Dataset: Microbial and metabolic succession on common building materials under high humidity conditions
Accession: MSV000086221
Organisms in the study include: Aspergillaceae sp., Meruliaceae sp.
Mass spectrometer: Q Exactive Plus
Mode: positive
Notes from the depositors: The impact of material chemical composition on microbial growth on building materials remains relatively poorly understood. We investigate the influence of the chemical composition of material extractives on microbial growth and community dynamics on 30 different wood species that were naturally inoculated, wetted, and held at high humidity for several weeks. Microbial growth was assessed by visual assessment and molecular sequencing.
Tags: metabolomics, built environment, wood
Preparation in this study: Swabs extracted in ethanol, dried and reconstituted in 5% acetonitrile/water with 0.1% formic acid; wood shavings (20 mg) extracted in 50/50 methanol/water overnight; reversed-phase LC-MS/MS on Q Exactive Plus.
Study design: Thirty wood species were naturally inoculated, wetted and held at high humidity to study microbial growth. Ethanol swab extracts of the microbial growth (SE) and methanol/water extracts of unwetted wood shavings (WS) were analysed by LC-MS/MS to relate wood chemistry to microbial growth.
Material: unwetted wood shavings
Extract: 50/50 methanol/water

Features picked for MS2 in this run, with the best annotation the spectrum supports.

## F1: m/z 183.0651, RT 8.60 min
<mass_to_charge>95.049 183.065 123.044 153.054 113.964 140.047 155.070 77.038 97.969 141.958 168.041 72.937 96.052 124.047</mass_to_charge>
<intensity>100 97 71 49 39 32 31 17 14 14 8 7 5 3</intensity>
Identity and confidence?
Composition C9H11O4+; not identified further. Estimated probability 1.00.
Peak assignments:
  183.065: precursor
  155.070: C8H11O3+ (CO lost)
  153.054: C8H9O3+ (CH2O lost)
  140.047: C7H8O3+•
  123.044: C7H7O2+ (C2H4O2 lost)
  95.049: C6H7O+ (C3H4O3 lost)
  77.038: C6H5+ (C3H6O4 lost)

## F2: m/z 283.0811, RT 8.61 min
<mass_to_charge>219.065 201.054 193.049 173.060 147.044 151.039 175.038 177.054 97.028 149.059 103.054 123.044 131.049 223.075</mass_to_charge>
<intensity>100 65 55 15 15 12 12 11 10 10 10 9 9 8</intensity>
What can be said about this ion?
Ion C13H15O7+, likely [M+H]+ of C13H14O7; structure open. Estimated probability 0.93.
Peak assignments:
  219.065: C12H11O4+ (CH2O2 + H2O lost)
  201.054: C12H9O3+ (CH6O4 lost)
  193.049: C10H9O4+ (C3H6O3 lost)
  177.054: C10H9O3+ (C3H6O4 lost)
  175.038: C10H7O3+ (C3H8O4 lost)
  173.060: C11H9O2+ (C2H6O5 lost)
  151.039: C8H7O3+ (C5H8O4 lost)
  149.059: C9H9O2+ (C4H6O5 lost)
  147.044: C9H7O2+ (C4H8O5 lost)
  131.049: C9H7O+ (C4H8O6 lost)
  123.044: C7H7O2+ (C6H8O5 lost)
  103.054: C8H7+ (C5H8O7 lost)
  97.028: C5H5O2+ (C8H10O5 lost)

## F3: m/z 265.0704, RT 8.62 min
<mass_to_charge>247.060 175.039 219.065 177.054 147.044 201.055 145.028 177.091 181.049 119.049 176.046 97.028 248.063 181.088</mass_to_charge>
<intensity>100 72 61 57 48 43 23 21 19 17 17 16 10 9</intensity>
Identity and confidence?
Ion C13H13O6+, likely [M+H]+ of C13H12O6; structure open. Estimated probability 0.80.
Ranked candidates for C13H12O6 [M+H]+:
  COc1cc(C=CC(=O)C=C(O)C(=O)O)ccc1O 10%
  CC(O)(C1=CC(=O)OC1O)c1ccc2c(c1)OCO2 5%
  CC(O)(C(=O)O)C(=O)C=Cc1ccc2c(c1)OCO2 (in silico) 5%
  something else 80%
Peak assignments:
  247.060: C13H11O5+ (H2O lost)
  219.065: C12H11O4+ (CH2O2 lost)
  201.055: C12H9O3+ (CH2O2 + H2O lost)
  181.049: C9H9O4+ (C4H4O2 lost)
  177.091: C11H13O2+ (C2O4 lost)
  177.054: C10H9O3+ (C3H4O3 lost)
  176.046: C10H8O3+•
  175.039: C10H7O3+ (C3H6O3 lost)
  147.044: C9H7O2+ (C4H6O4 lost)
  145.028: C9H5O2+ (C4H8O4 lost)
  119.049: C8H7O+ (C5H6O5 lost)
  97.028: C5H5O2+ (C8H8O4 lost)

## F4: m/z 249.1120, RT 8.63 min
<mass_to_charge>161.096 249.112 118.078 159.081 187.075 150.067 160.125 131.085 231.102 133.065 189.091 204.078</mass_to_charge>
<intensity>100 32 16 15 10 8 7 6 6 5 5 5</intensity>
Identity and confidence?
Composition C14H17O4+; not identified further. Estimated probability 0.99.
Peak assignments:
  249.112: precursor
  231.102: C14H15O3+ (H2O lost)
  189.091: C12H13O2+ (C2H4O2 lost)
  187.075: C12H11O2+ (C2H6O2 lost)
  161.096: C11H13O+ (C3H4O3 lost)
  159.081: C11H11O+ (C3H6O3 lost)
  133.065: C9H9O+ (C5H8O3 lost)
  131.085: C10H11+ (C4H6O4 lost)
  118.078: C9H10+•

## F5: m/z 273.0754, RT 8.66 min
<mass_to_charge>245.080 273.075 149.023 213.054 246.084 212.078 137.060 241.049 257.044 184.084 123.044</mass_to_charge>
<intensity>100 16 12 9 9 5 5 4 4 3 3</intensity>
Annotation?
Ion C15H13O5+, likely [M+H]+ of C15H12O5; structure open. Estimated probability 0.88.
Peak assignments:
  273.075: precursor
  257.044: C14H9O5+ (CH4 lost)
  245.080: C14H13O4+ (CO lost)
  241.049: C14H9O4+ (CH4O lost)
  213.054: C13H9O3+ (C2H4O2 lost)
  149.023: C8H5O3+ (C7H8O2 lost)
  137.060: C8H9O2+ (C7H4O3 lost)

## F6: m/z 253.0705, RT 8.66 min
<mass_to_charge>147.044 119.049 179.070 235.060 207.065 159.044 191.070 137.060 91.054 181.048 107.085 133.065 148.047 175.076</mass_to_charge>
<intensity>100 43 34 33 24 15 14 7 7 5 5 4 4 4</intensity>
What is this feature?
Ion C12H13O6+, likely [M+H]+ of C12H12O6; structure open. Estimated probability 0.88.
Peak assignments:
  235.060: C12H11O5+ (H2O lost)
  207.065: C11H11O4+ (CH2O2 lost)
  191.070: C11H11O3+ (CH2O3 lost)
  181.048: C9H9O4+ (C3H4O2 lost)
  179.070: C10H11O3+ (C2H2O3 lost)
  159.044: C10H7O2+ (C2H6O4 lost)
  147.044: C9H7O2+ (C3H6O4 lost)
  137.060: C8H9O2+ (C4H4O4 lost)
  133.065: C9H9O+ (C3H4O5 lost)
  119.049: C8H7O+ (C4H6O5 lost)
  107.085: C8H11+ (C4H2O6 lost)
  91.054: C7H7+ (C5H6O6 lost)

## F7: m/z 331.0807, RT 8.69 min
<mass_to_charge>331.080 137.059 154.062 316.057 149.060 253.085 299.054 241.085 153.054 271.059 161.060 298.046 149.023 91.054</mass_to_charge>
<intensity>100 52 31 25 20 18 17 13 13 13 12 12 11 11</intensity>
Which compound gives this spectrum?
Composition C17H15O7+; not identified further. Estimated probability 1.00.
Peak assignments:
  331.080: precursor
  316.057: C16H12O7+•
  299.054: C16H11O6+ (CH4O lost)
  298.046: C16H10O6+•
  271.059: C15H11O5+ (C2H4O2 lost)
  253.085: C16H13O3+ (CH2O4 lost)
  241.085: C15H13O3+ (C2H2O4 lost)
  161.060: C10H9O2+ (C7H6O5 lost)
  154.062: C8H10O3+•
  153.054: C8H9O3+ (C9H6O4 lost)
  149.060: C9H9O2+ (C8H6O5 lost)
  149.023: C8H5O3+ (C9H10O4 lost)
  137.059: C8H9O2+ (C9H6O5 lost)
  91.054: C7H7+

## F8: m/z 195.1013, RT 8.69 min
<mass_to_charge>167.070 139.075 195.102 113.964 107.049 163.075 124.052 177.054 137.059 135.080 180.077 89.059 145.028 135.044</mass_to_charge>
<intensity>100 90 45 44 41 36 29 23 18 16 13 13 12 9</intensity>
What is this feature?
Ion C11H15O3+, likely [M+H]+ of C11H14O3; structure open. Estimated probability 0.92.
Ranked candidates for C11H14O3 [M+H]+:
  4,5-dimethoxy-2-[(E)-prop-1-enyl]phenol, CC=Cc1cc(OC)c(OC)cc1O 7%
  2,4-dimethoxy-6-[(E)-prop-1-enyl]phenol, CC=Cc1cc(OC)cc(OC)c1O 3%
  something else 90%
Peak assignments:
  195.102: precursor
  180.077: C10H12O3+•
  167.070: C9H11O3+ (C2H4 lost)
  163.075: C10H11O2+ (CH4O lost)
  139.075: C8H11O2+ (C3H4O lost)
  137.059: C8H9O2+ (C3H6O lost)
  135.080: C9H11O+ (C2H4O2 lost)
  135.044: C8H7O2+ (C3H8O lost)
  124.052: C7H8O2+•
  107.049: C7H7O+ (C4H8O2 lost)

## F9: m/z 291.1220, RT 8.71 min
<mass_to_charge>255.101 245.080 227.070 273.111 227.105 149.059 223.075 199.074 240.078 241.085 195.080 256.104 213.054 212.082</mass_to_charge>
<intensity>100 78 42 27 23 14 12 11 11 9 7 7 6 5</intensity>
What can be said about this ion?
Ion C16H19O5+, likely [M+H]+ of C16H18O5; structure open. Estimated probability 1.00.
Peak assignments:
  273.111: C16H17O4+ (H2O lost)
  255.101: C16H15O3+ (2 H2O lost)
  245.080: C14H13O4+ (C2H6O lost)
  241.085: C15H13O3+ (CH6O2 lost)
  240.078: C15H12O3+•
  227.105: C15H15O2+ (CH2O2 + H2O lost)
  227.070: C14H11O3+ (C2H8O2 lost)
  223.075: C15H11O2+ (CH8O3 lost)
  213.054: C13H9O3+ (C3H10O2 lost)
  199.074: C13H11O2+ (C3H8O3 lost)
  195.080: C14H11O+ (C2H8O4 lost)
  149.059: C9H9O2+ (C7H10O3 lost)

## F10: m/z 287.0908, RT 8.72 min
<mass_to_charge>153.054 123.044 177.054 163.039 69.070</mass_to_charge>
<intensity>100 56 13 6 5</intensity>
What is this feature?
Composition C16H15O5+; not identified further. Estimated probability 1.00.
Peak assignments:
  177.054: C10H9O3+ (C6H6O2 lost)
  163.039: C9H7O3+ (C7H8O2 lost)
  153.054: C8H9O3+ (C8H6O2 lost)
  123.044: C7H7O2+ (C9H8O3 lost)
  69.070: C5H9+

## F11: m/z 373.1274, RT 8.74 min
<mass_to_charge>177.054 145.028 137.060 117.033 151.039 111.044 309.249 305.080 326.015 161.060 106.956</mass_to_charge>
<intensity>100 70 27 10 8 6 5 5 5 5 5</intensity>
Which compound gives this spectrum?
Composition C20H21O7+; not identified further. Estimated probability 0.96.
Peak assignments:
  305.080: C19H13O4+ (CH8O3 lost)
  177.054: C10H9O3+ (C10H12O4 lost)
  161.060: C10H9O2+
  151.039: C8H7O3+
  145.028: C9H5O2+
  137.060: C8H9O2+
  117.033: C8H5O+
  111.044: C6H7O2+

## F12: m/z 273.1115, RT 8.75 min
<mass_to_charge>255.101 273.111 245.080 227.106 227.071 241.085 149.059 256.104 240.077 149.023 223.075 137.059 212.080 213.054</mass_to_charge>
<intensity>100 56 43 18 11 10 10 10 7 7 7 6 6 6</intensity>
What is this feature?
Composition C16H17O4+; not identified further. Estimated probability 1.00.
Peak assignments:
  273.111: precursor
  255.101: C16H15O3+ (H2O lost)
  245.080: C14H13O4+ (C2H4 lost)
  241.085: C15H13O3+ (CH4O lost)
  227.106: C15H15O2+ (CH2O2 lost)
  227.071: C14H11O3+ (C2H6O lost)
  223.075: C15H11O2+ (CH6O2 lost)
  213.054: C13H9O3+ (C3H8O lost)
  149.059: C9H9O2+ (C7H8O2 lost)
  149.023: C8H5O3+ (C8H12O lost)
  137.059: C8H9O2+ (C8H8O2 lost)

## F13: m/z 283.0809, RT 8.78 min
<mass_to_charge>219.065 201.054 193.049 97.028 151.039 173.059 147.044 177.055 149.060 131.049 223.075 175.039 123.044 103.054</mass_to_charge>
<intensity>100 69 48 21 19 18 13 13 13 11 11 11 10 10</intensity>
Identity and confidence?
Ion C13H15O7+, likely [M+H]+ of C13H14O7; structure open. Estimated probability 0.92.
Peak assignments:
  219.065: C12H11O4+ (CH2O2 + H2O lost)
  201.054: C12H9O3+ (CH6O4 lost)
  193.049: C10H9O4+ (C3H6O3 lost)
  177.055: C10H9O3+ (C3H6O4 lost)
  175.039: C10H7O3+ (C3H8O4 lost)
  173.059: C11H9O2+ (C2H6O5 lost)
  151.039: C8H7O3+ (C5H8O4 lost)
  149.060: C9H9O2+ (C4H6O5 lost)
  147.044: C9H7O2+ (C4H8O5 lost)
  131.049: C9H7O+ (C4H8O6 lost)
  123.044: C7H7O2+ (C6H8O5 lost)
  103.054: C8H7+ (C5H8O7 lost)
  97.028: C5H5O2+ (C8H10O5 lost)

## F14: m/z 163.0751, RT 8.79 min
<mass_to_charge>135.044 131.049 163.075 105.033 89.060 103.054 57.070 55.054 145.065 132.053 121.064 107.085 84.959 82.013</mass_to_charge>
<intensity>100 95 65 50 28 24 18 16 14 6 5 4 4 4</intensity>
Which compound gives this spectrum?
Composition C10H11O2+; not identified further. Estimated probability 1.00.
Peak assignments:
  163.075: precursor
  145.065: C10H9O+ (H2O lost)
  135.044: C8H7O2+ (C2H4 lost)
  131.049: C9H7O+ (CH4O lost)
  121.064: C8H9O+ (C2H2O lost)
  107.085: C8H11+ (C2O2 lost)
  105.033: C7H5O+ (C3H6O lost)
  103.054: C8H7+ (C2H4O2 lost)
  55.054: C4H7+ (C6H4O2 lost)

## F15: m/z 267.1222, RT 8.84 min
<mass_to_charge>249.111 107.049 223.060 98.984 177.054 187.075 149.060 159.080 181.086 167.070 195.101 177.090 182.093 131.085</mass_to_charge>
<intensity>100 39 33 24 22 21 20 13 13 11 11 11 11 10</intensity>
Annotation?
Ion C14H19O5+, likely [M+H]+ of C14H18O5; structure open. Estimated probability 0.88.
Peak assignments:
  249.111: C14H17O4+ (H2O lost)
  223.060: C11H11O5+ (C3H8 lost)
  195.101: C11H15O3+ (C3H4O2 lost)
  187.075: C12H11O2+ (C2H8O3 lost)
  182.093: C10H14O3+•
  181.086: C10H13O3+ (C4H6O2 lost)
  177.090: C11H13O2+ (C3H6O3 lost)
  177.054: C10H9O3+ (C4H10O2 lost)
  167.070: C9H11O3+ (C5H8O2 lost)
  159.080: C11H11O+ (C3H8O4 lost)
  149.060: C9H9O2+ (C5H10O3 lost)
  131.085: C10H11+ (C4H8O5 lost)
  107.049: C7H7O+ (C7H12O4 lost)

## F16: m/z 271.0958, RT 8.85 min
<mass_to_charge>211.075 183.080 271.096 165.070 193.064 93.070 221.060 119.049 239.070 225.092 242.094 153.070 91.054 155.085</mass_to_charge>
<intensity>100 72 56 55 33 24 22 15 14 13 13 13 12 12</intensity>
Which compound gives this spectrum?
Composition C16H15O4+; not identified further. Likely class: Stilbenes. Estimated probability 1.00.
Peak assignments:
  271.096: precursor
  242.094: C15H14O3+•
  239.070: C15H11O3+ (CH4O lost)
  225.092: C15H13O2+ (CH2O2 lost)
  221.060: C15H9O2+ (CH6O2 lost)
  211.075: C14H11O2+ (C2H4O2 lost)
  193.064: C14H9O+ (C2H6O3 lost)
  183.080: C13H11O+ (C3H4O3 lost)
  165.070: C13H9+ (C3H6O4 lost)
  155.085: C12H11+ (C4H4O4 lost)
  153.070: C12H9+ (C4H6O4 lost)
  119.049: C8H7O+ (C8H8O3 lost)
  93.070: C7H9+ (C9H6O4 lost)
  91.054: C7H7+ (C9H8O4 lost)

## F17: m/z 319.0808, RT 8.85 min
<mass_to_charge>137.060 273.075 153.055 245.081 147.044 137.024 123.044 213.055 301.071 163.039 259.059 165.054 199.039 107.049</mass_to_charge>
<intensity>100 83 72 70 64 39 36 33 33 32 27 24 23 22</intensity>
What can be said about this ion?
Ion C16H15O7+, likely [M+H]+ of C16H14O7; structure open. Estimated probability 0.97.
Peak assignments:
  301.071: C16H13O6+ (H2O lost)
  273.075: C15H13O5+ (CH2O2 lost)
  259.059: C14H11O5+ (C2H4O2 lost)
  245.081: C14H13O4+ (C2H2O3 lost)
  213.055: C13H9O3+ (C3H6O4 lost)
  199.039: C12H7O3+ (C4H8O4 lost)
  165.054: C9H9O3+ (C7H6O4 lost)
  163.039: C9H7O3+ (C7H8O4 lost)
  153.055: C8H9O3+ (C8H6O4 lost)
  147.044: C9H7O2+ (C7H8O5 lost)
  137.060: C8H9O2+ (C8H6O5 lost)
  137.024: C7H5O3+ (C9H10O4 lost)
  123.044: C7H7O2+ (C9H8O5 lost)
  107.049: C7H7O+

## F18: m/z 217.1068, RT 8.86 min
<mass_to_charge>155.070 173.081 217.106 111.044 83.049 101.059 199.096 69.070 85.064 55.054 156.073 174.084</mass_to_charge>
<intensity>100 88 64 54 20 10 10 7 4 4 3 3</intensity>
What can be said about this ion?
Composition C10H17O5+; not identified further. Estimated probability 0.99.
Peak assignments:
  217.106: precursor
  199.096: C10H15O4+ (H2O lost)
  173.081: C8H13O4+ (C2H4O lost)
  155.070: C8H11O3+ (C2H6O2 lost)
  111.044: C6H7O2+ (C4H10O3 lost)
  101.059: C5H9O2+ (C5H8O3 lost)
  85.064: C5H9O+ (C5H8O4 lost)
  83.049: C5H7O+ (C5H10O4 lost)
  69.070: C5H9+ (C5H8O5 lost)

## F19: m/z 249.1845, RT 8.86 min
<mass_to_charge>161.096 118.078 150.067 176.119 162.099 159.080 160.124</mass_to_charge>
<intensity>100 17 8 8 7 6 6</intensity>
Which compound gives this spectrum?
Composition C16H25O2+; not identified further. May be an in-source fragment. Estimated probability 0.98.
Peak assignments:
  161.096: C11H13O+ (C5H12O lost)
  118.078: C9H10+•

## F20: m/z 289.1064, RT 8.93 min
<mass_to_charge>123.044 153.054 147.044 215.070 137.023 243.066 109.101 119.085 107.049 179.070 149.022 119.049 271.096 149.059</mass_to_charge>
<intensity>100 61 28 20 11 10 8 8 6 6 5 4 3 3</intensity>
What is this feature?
Ion C16H17O5+, likely [M+H]+ of C16H16O5; structure open. Estimated probability 0.92.
Peak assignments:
  243.066: C14H11O4+ (C2H6O lost)
  215.070: C13H11O3+ (C3H6O2 lost)
  179.070: C10H11O3+ (C6H6O2 lost)
  153.054: C8H9O3+ (C8H8O2 lost)
  149.022: C8H5O3+ (C8H12O2 lost)
  147.044: C9H7O2+ (C7H10O3 lost)
  137.023: C7H5O3+ (C9H12O2 lost)
  123.044: C7H7O2+ (C9H10O3 lost)
  119.085: C9H11+ (C7H6O5 lost)
  109.101: C8H13+ (C8H4O5 lost)
  107.049: C7H7O+ (C9H10O4 lost)

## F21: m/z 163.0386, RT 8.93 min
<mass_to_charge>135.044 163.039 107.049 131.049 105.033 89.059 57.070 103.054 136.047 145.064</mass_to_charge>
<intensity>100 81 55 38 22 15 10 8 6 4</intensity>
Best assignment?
Composition C9H7O3+; not identified further. Estimated probability 1.00.
Peak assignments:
  163.039: precursor
  135.044: C8H7O2+ (CO lost)
  107.049: C7H7O+ (C2O2 lost)
  105.033: C7H5O+ (C2H2O2 lost)

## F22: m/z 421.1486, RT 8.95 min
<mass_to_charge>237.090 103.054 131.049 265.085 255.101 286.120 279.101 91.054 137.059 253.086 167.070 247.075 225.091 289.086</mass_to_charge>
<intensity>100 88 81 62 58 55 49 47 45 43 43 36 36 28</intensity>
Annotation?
Ion C21H25O9+, likely [M+H]+ of C21H24O9; structure open. Estimated probability 0.96.
Peak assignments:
  289.086: C19H13O3+ (C2H12O6 lost)
  286.120: C17H18O4+•
  279.101: C18H15O3+ (C3H10O6 lost)
  255.101: C16H15O3+ (C5H10O6 lost)
  253.086: C16H13O3+ (C5H12O6 lost)
  237.090: C16H13O2+ (C5H12O7 lost)
  225.091: C15H13O2+ (C6H12O7 lost)
  167.070: C9H11O3+
  137.059: C8H9O2+
  131.049: C9H7O+
  103.054: C8H7+
  91.054: C7H7+

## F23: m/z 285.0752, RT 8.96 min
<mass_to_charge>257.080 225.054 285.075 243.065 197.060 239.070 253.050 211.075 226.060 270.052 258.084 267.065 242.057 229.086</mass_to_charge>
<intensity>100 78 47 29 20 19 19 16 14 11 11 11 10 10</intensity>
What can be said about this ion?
Composition C16H13O5+; not identified further. Estimated probability 1.00.
Peak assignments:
  285.075: precursor
  270.052: C15H10O5+•
  267.065: C16H11O4+ (H2O lost)
  257.080: C15H13O4+ (CO lost)
  253.050: C15H9O4+ (CH4O lost)
  243.065: C14H11O4+ (C2H2O lost)
  242.057: C14H10O4+•
  239.070: C15H11O3+ (CH2O2 lost)
  229.086: C14H13O3+ (C2O2 lost)
  225.054: C14H9O3+ (C2H4O2 lost)
  211.075: C14H11O2+ (C2H2O3 lost)
  197.060: C13H9O2+ (C3H4O3 lost)

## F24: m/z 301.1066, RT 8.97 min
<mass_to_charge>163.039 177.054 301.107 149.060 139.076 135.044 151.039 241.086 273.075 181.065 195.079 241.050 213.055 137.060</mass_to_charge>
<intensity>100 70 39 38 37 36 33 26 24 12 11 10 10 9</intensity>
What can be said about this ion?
Composition C17H17O5+; not identified further. Estimated probability 1.00.
Peak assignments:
  301.107: precursor
  273.075: C15H13O5+ (C2H4 lost)
  241.086: C15H13O3+ (C2H4O2 lost)
  241.050: C14H9O4+ (C3H8O lost)
  213.055: C13H9O3+ (C4H8O2 lost)
  195.079: C14H11O+ (C3H6O4 lost)
  181.065: C13H9O+ (C4H8O4 lost)
  177.054: C10H9O3+ (C7H8O2 lost)
  163.039: C9H7O3+ (C8H10O2 lost)
  151.039: C8H7O3+ (C9H10O2 lost)
  149.060: C9H9O2+ (C8H8O3 lost)
  139.076: C8H11O2+ (C9H6O3 lost)
  137.060: C8H9O2+ (C9H8O3 lost)
  135.044: C8H7O2+ (C9H10O3 lost)

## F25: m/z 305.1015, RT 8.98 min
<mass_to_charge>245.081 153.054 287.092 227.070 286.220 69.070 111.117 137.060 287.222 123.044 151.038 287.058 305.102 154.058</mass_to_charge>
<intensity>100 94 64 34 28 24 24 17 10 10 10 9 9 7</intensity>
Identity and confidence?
Composition C16H17O6+; not identified further. Estimated probability 0.97.
Peak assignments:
  305.102: precursor
  287.092: C16H15O5+ (H2O lost)
  245.081: C14H13O4+ (C2H4O2 lost)
  227.070: C14H11O3+ (C2H6O3 lost)
  153.054: C8H9O3+ (C8H8O3 lost)
  151.038: C8H7O3+ (C8H10O3 lost)
  137.060: C8H9O2+ (C8H8O4 lost)
  123.044: C7H7O2+ (C9H10O4 lost)
  69.070: C5H9+

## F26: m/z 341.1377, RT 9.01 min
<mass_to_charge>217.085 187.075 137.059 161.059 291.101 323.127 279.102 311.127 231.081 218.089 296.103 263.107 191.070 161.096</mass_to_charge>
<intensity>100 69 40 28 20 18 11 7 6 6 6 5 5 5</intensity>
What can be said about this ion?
Composition C20H21O5+; not identified further. Estimated probability 1.00.
Peak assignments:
  323.127: C20H19O4+ (H2O lost)
  311.127: C19H19O4+ (CH2O lost)
  291.101: C19H15O3+ (CH6O2 lost)
  279.102: C18H15O3+ (C2H6O2 lost)
  263.107: C18H15O2+ (C2H6O3 lost)
  231.081: C17H11O+ (C3H10O4 lost)
  217.085: C13H13O3+ (C7H8O2 lost)
  191.070: C11H11O3+ (C9H10O2 lost)
  187.075: C12H11O2+ (C8H10O3 lost)
  161.096: C11H13O+ (C9H8O4 lost)
  161.059: C10H9O2+ (C10H12O3 lost)
  137.059: C8H9O2+

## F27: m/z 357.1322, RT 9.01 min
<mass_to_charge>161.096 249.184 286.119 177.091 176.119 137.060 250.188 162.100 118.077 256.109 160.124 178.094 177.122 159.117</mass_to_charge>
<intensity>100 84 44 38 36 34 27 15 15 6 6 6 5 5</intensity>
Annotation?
Composition C20H21O6+; not identified further. Estimated probability 0.94.
Ranked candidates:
  Pluviatilol, COc1cc(C2OCC3C(c4ccc5c(c4)OCO5)OCC23)ccc1O as [M+H]+ 8%
  6-hydroxypinoresinol, COc1cc(C2OCC3C2COC3(O)c2ccc(O)c(OC)c2)ccc1O as [M+H-H2O]+ 4%
  Balanophonin, COc1cc(C2Oc3c(OC)cc(C=CC=O)cc3C2CO)ccc1O as [M+H]+ 4%
  something else 84%
Peak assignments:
  286.119: C17H18O4+•
  177.091: C11H13O2+ (C9H8O4 lost)
  176.119: C12H16O+•
  161.096: C11H13O+ (C9H8O5 lost)
  159.117: C12H15+ (C8H6O6 lost)
  137.060: C8H9O2+
  118.077: C9H10+•

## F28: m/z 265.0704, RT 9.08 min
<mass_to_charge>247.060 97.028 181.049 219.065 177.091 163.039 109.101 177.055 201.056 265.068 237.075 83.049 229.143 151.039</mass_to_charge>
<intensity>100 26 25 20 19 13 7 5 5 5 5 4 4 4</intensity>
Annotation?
Composition C13H13O6+; not identified further. Estimated probability 0.99.
Peak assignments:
  265.068: precursor
  247.060: C13H11O5+ (H2O lost)
  237.075: C12H13O5+ (CO lost)
  219.065: C12H11O4+ (CH2O2 lost)
  181.049: C9H9O4+ (C4H4O2 lost)
  177.091: C11H13O2+ (C2O4 lost)
  177.055: C10H9O3+ (C3H4O3 lost)
  163.039: C9H7O3+ (C4H6O3 lost)
  151.039: C8H7O3+ (C5H6O3 lost)
  97.028: C5H5O2+ (C8H8O4 lost)
  83.049: C5H7O+ (C8H6O5 lost)

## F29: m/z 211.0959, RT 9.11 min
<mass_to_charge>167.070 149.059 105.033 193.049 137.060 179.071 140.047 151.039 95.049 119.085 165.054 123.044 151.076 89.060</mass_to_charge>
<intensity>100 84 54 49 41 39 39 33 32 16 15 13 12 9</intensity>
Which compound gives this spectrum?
Ion C11H15O4+, likely [M+H]+ of C11H14O4; structure open. Estimated probability 0.94.
Ranked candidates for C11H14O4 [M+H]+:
  Sinapyl alcohol, COc1cc(C=CCO)cc(OC)c1O 22%
  2-(2-Hydroxyethoxy)ethyl benzoate, O=C(OCCOCCO)c1ccccc1 4%
  something else 74%
Peak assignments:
  179.071: C10H11O3+ (CH4O lost)
  167.070: C9H11O3+ (C2H4O lost)
  165.054: C9H9O3+ (C2H6O lost)
  151.076: C9H11O2+ (C2H4O2 lost)
  151.039: C8H7O3+ (C3H8O lost)
  149.059: C9H9O2+ (C2H6O2 lost)
  140.047: C7H8O3+•
  137.060: C8H9O2+ (C3H6O2 lost)
  123.044: C7H7O2+ (C4H8O2 lost)
  119.085: C9H11+ (C2H4O4 lost)
  105.033: C7H5O+ (C4H10O3 lost)
  95.049: C6H7O+ (C5H8O3 lost)
  89.060: C4H9O2+ (C7H6O2 lost)

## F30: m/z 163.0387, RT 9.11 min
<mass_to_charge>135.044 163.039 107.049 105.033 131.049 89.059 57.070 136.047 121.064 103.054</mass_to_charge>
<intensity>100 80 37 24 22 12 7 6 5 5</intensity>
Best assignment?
Composition C9H7O3+; not identified further. Estimated probability 1.00.
Peak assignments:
  163.039: precursor
  135.044: C8H7O2+ (CO lost)
  107.049: C7H7O+ (C2O2 lost)
  105.033: C7H5O+ (C2H2O2 lost)
